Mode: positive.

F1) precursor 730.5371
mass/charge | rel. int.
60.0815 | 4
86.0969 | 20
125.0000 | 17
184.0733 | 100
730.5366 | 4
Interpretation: Lipid: PC 32:2 (C40H76NO8P, [M+H]+). It comes off at 11.1 min. CE 40.
Peak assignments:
  86.0969 = C5H12N+
  125.0000 = C2H6O4P+
  184.0733 = C5H15NO4P+
  730.5366 = precursor

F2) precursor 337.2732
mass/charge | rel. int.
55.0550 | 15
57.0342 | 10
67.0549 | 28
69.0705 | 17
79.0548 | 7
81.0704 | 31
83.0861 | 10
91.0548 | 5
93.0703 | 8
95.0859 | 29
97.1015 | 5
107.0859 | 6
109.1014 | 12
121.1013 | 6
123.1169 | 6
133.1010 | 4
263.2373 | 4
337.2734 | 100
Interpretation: Composition C21H37O3+; not identified further. Possibly formed in the source. It comes off at 11.1 min. CE 40.
Peak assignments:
  55.0550 = C4H7+
  57.0342 = C3H5O+
  67.0549 = C5H7+
  69.0705 = C5H9+
  79.0548 = C6H7+
  81.0704 = C6H9+
  83.0861 = C6H11+
  91.0548 = C7H7+
  93.0703 = C7H9+
  95.0859 = C7H11+
  97.1015 = C7H13+
  107.0859 = C8H11+
  109.1014 = C8H13+
  121.1013 = C9H13+
  123.1169 = C9H15+
  133.1010 = C10H13+
  263.2373 = C18H31O+ (loss of C3H6O2)
  337.2734 = precursor

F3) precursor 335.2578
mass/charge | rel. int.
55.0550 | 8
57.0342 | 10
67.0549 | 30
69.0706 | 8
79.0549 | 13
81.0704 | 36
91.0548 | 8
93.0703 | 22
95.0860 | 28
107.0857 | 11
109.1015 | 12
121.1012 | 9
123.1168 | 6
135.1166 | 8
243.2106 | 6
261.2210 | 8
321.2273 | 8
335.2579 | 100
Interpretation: Composition C21H35O3+; not identified further. Possibly formed in the source. It comes off at 11.1 min. CE 40.
Peak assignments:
  55.0550 = C4H7+
  57.0342 = C3H5O+
  67.0549 = C5H7+
  69.0706 = C5H9+
  79.0549 = C6H7+
  81.0704 = C6H9+
  91.0548 = C7H7+
  93.0703 = C7H9+
  95.0860 = C7H11+
  107.0857 = C8H11+
  109.1015 = C8H13+
  121.1012 = C9H13+
  123.1168 = C9H15+
  135.1166 = C10H15+
  243.2106 = C18H27+ (loss of C3H8O3)
  261.2210 = C18H29O+ (loss of C3H6O2)
  335.2579 = precursor

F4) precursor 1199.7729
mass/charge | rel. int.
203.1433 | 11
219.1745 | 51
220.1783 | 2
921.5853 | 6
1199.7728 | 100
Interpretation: Best structure, with high confidence: Antioxidant 1010, CC(C)(C)c1cc(CCC(=O)OCC(COC(=O)CCc2cc(C(C)(C)C)c(O)c(C(C)(C)C)c2)(COC(=O)CCc2cc(C(C)(C)C)c(O)c(C(C)(C)C)c2)COC(=O)CCc2cc(C(C)(C)C)c(O)c(C(C)(C)C)c2)cc(C(C)(C)C)c1O (C73H108O12, [M+Na]+). It comes off at 11.2 min. CE 40.
Candidates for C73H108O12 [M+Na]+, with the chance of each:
  0.95 Antioxidant 1010, CC(C)(C)c1cc(CCC(=O)OCC(COC(=O)CCc2cc(C(C)(C)C)c(O)c(C(C)(C)C)c2)(COC(=O)CCc2cc(C(C)(C)C)c(O)c(C(C)(C)C)c2)COC(=O)CCc2cc(C(C)(C)C)c(O)c(C(C)(C)C)c2)cc(C(C)(C)C)c1O
  0.05 none of these
Peak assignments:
  203.1433 = C14H19O+
  219.1745 = C15H23O+ (piece *Cc1cc(C(C)(C)C)c(O)c(C(C)(C)C)c1)
  1199.7728 = precursor

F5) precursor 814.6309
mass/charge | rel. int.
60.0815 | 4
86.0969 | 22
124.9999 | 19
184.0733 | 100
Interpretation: Level 3: PC 38:2 | C46H88NO8P | [M+H]+. It comes off at 11.2 min. CE 40.
Peak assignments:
  60.0815 = C3H10N+
  86.0969 = C5H12N+
  124.9999 = C2H6O4P+
  184.0733 = C5H15NO4P+

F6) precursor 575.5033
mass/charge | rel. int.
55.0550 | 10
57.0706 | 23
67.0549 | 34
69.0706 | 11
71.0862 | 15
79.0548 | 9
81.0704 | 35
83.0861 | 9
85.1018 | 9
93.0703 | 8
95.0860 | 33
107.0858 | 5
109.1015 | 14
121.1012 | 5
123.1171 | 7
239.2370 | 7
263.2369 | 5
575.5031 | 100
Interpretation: Composition C37H67O4+; not identified further. Class: Glycerolipids. It comes off at 11.2 min. CE 40.
Peak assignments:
  55.0550 = C4H7+
  57.0706 = C4H9+
  67.0549 = C5H7+
  69.0706 = C5H9+
  71.0862 = C5H11+
  79.0548 = C6H7+
  81.0704 = C6H9+
  83.0861 = C6H11+
  85.1018 = C6H13+
  93.0703 = C7H9+
  95.0860 = C7H11+
  107.0858 = C8H11+
  109.1015 = C8H13+
  121.1012 = C9H13+
  123.1171 = C9H15+
  239.2370 = C16H31O+
  263.2369 = C18H31O+
  575.5031 = precursor

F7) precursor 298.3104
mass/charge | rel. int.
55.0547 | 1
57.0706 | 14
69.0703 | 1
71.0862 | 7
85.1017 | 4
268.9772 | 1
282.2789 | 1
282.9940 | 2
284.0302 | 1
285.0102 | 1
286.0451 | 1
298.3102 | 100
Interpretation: Composition C19H40NO+; not identified further. It comes off at 11.2 min. CE 40.
Peak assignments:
  57.0706 = C4H9+
  69.0703 = C5H9+
  71.0862 = C5H11+
  85.1017 = C6H13+
  282.2789 = C18H36NO+ (loss of CH4)
  298.3102 = precursor

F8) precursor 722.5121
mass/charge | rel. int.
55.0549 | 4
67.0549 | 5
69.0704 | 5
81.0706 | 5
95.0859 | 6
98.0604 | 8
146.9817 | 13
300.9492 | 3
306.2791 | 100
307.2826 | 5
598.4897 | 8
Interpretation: Composition C41H73NO7P+; not identified further. Another ion of the same compound would help confirm this. It comes off at 11.2 min. CE 40.
Peak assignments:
  67.0549 = C5H7+
  69.0704 = C5H9+
  81.0706 = C6H9+
  95.0859 = C7H11+
  98.0604 = C5H8NO+
  306.2791 = C20H36NO+

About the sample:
Organism: Triticum aestivum
MS platform: Thermo Q Exactive HF-X Orbitrap
Method: positive polarity, C18
Extract: 80% methanol
Material: grain
Strain: Zhengmai 7698
Sample: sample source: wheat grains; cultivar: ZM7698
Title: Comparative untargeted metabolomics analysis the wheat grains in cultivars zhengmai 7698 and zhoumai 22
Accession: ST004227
